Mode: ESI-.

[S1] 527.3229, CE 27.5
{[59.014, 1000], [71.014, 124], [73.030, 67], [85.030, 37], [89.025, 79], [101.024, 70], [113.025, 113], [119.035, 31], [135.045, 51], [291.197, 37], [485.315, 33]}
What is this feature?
The ion is C28H47O9-. Likely class: Prenol lipids. Confidence 1.00.
Annotated peaks: 59.014 = C2H3O2- | 71.014 = C3H3O2- | 73.030 = C3H5O2- | 89.025 = C3H5O3- | 101.024 = C4H5O3- | 113.025 = C5H5O3- | 135.045 = C8H7O2-

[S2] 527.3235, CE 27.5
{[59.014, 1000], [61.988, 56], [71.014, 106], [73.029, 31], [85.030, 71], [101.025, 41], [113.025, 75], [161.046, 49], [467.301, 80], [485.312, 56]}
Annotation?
Level 3: related to the [M+HCOO]- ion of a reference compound, CC1(O)CC23CCC4C(C)(C)C(OC5OC(CO)C(O)C(O)C5O)CCC4(C)C2CCC1C3, with +CH2 (+14.0157 Da). That gives C27H46O7 ([M+HCOO]-). Probably one more CH2 (methylated form or homolog); the site is not known. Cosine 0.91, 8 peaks.
Annotated peaks: 59.014 = C2H3O2- | 71.014 = C3H3O2- | 73.029 = C3H5O2- | 85.030 = C4H5O2- | 101.025 = C4H5O3- | 113.025 = C5H5O3- | 161.046 = C6H9O5- | 467.301 = C26H43O7- loss of C2H4O2

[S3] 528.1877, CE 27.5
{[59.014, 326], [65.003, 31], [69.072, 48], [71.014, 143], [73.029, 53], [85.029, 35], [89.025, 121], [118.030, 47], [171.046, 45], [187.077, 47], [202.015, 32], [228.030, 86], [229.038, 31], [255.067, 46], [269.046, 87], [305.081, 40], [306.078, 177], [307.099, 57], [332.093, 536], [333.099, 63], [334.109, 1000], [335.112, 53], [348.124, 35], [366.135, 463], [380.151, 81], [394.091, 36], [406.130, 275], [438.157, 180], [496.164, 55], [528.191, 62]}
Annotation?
Ion C27H30NO10-, likely [M-H]- of C27H31NO10; structure open. Confidence 0.98.
Annotated peaks: 59.014 = C2H3O2- | 71.014 = C3H3O2- | 73.029 = C3H5O2- | 89.025 = C3H5O3- | 118.030 = C7H4NO- | 171.046 = C11H7O2- | 187.077 = C12H11O2- | 255.067 = C15H11O4- | 269.046 = C15H9O5- | 306.078 = C18H12NO4- | 307.099 = C19H15O4- | 332.093 = C20H14NO4- loss of C7H16O6 | 334.109 = C20H16NO4- loss of C7H14O6 | 366.135 = C21H20NO5- loss of C6H10O5 | 380.151 = C22H22NO5- loss of C5H8O5 | 406.130 = C23H20NO6- loss of C4H10O4 | 438.157 = C24H24NO7- loss of C3H6O3 | 528.191 = C27H30NO10- (precursor)

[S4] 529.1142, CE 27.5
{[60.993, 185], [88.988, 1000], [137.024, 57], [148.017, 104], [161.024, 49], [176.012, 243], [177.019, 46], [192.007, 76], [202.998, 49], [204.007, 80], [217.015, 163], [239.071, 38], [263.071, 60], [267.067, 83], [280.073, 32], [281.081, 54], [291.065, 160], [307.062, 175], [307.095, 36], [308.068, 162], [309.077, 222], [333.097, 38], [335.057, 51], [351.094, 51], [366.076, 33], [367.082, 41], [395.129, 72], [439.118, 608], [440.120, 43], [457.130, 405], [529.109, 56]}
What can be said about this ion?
Ion C29H21O10-, likely [M-H]- of C29H22O10; structure open. Confidence 0.97.
Annotated peaks: 60.993 = CHO3- | 88.988 = C2HO4- | 137.024 = C7H5O3- | 161.024 = C9H5O3- | 267.067 = C16H11O4- | 307.062 = C18H11O5- | 309.077 = C18H13O5- | 335.057 = C19H11O6- loss of C10H10O4 | 367.082 = C20H15O7- loss of C9H6O3 | 395.129 = C26H19O4- loss of C3H2O6 | 439.118 = C27H19O6- loss of C2H2O4 | 457.130 = C27H21O7- loss of C2O3 | 529.109 = C29H21O10- (precursor)

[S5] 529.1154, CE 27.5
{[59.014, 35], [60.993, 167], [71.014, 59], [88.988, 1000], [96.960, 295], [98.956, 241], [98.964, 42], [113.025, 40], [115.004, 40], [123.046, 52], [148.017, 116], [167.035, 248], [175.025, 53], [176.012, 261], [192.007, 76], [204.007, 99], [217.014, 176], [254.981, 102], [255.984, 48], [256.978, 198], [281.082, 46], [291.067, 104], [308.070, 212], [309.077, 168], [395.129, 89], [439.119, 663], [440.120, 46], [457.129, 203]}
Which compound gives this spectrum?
Ion C29H21O10-, likely [M-H]- of C29H22O10; structure open. Confidence 0.96.
Annotated peaks: 60.993 = CHO3- | 71.014 = C3H3O2- | 88.988 = C2HO4- | 113.025 = C5H5O3- | 115.004 = C4H3O4- | 123.046 = C7H7O2- | 167.035 = C8H7O4- | 175.025 = C6H7O6- | 281.082 = C17H13O4- | 291.067 = C18H11O4- | 308.070 = C18H12O5-• | 309.077 = C18H13O5- | 395.129 = C26H19O4- loss of C3H2O6 | 439.119 = C27H19O6- loss of C2H2O4 | 457.129 = C27H21O7- loss of C2O3

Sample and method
Species named by the depositors: Scutellaria barbata
Acquired on: Q Exactive
Title: Reference metabolome of Scutellaria barbata, several tissues, redundant spectra removed
